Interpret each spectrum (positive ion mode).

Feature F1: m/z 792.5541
- 86.0968|4 C5H12N+
- 124.9999|1
- 146.9816|6
- 184.0732|100 C5H15NO4P+
- 185.0778|1
- 608.4744|4
- 609.4767|6
- 623.4993|2
- 733.4675|3
- 792.5509|3 precursor
What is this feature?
Tentative composition C45H79NO8P+. Eluted at 560 s. Collision energy 30.

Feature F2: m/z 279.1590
- 88.9946|6
- 120.0695|5
- 149.0229|100 C8H5O3+
- 176.8552|6
- 224.9192|5
- 274.9969|6
Identity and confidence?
Composition C16H23O4+; not identified further. Likely class: Benzene and substituted derivatives. Confidence 0.97. Eluted at 560 s. Collision energy 30.
Candidates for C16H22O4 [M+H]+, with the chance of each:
  Dibutyl phthalate, CCCCOC(=O)c1ccccc1C(=O)OCCCC 0.15
  Octyl hydrogen phthalate, CCCCCCCCOC(=O)c1ccccc1C(=O)O 0.05
  Diisobutyl phthalate, CC(C)COC(=O)c1ccccc1C(=O)OCC(C)C 0.05
  other 0.75

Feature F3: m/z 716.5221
- 99.0446|23 C5H7O2+
- 170.0583|31 C4H13NO4P+
- 184.0738|39 C5H15NO4P+
- 226.9175|22
- 547.4709|100 C35H63O4+
- 687.6133|23
Best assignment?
Composition C39H75NO8P+; not identified further. Confidence 0.95. Eluted at 563 s. Collision energy 30.

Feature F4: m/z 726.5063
- 110.0738|7
- 121.1015|9 C9H13+
- 134.0045|9
- 516.8035|9
- 585.4857|100 C38H65O4+
- 586.4919|16
What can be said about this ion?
Lipid: PE 35:4 (C40H72NO8P, [M+H]+). Eluted at 563 s. Collision energy 30.

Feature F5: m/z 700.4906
- 105.8829|20
- 121.1004|26 C9H13+
- 263.0086|19
- 559.4728|100
- 571.1269|22
What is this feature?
phosphatidylethanolamine; PE 33:3; C38H70NO8P; [M+H]+. Sum composition; the individual chains are not resolved. Eluted at 563 s. Collision energy 30.

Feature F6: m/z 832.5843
- 124.9996|2
- 184.0733|100 C5H15NO4P+
- 185.0764|1
- 832.5842|1 precursor
What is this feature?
C48H83NO8P+; most likely C48H82NO8P as [M+H]+. No structure assigned. Likely class: Glycerophospholipids. Confidence 0.99. Eluted at 564 s. Collision energy 30.

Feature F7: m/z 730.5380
- 86.0964|2
- 124.9997|1
- 184.0732|100 C5H15NO4P+
- 185.0765|2
- 730.5419|1 precursor
Best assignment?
Composition C40H77NO8P+; not identified further. Likely class: Glycerophospholipids. Confidence 1.00. Eluted at 564 s. Collision energy 30.

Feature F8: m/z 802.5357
- 86.0964|20 C5H12N+
- 117.0699|2
- 146.9816|53 C2H5NaO4P+
- 184.0732|8
- 298.9667|2
- 313.2749|5
- 487.2219|4 C25H37NaO6P+
- 597.4894|9
- 619.3607|2
- 619.4692|100
- 620.4749|10
- 743.4615|30 C41H69NaO8P+
- 744.4675|2
- 802.5318|15 precursor
Identity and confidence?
C44H78NNaO8P+; most likely C44H78NO8P as [M+Na]+. No structure assigned. Likely class: Glycerophospholipids. Confidence 0.97. Eluted at 564 s. Collision energy 30.

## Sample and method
Mass spectrometer: Thermo Orbitrap ID-X Tribrid
Run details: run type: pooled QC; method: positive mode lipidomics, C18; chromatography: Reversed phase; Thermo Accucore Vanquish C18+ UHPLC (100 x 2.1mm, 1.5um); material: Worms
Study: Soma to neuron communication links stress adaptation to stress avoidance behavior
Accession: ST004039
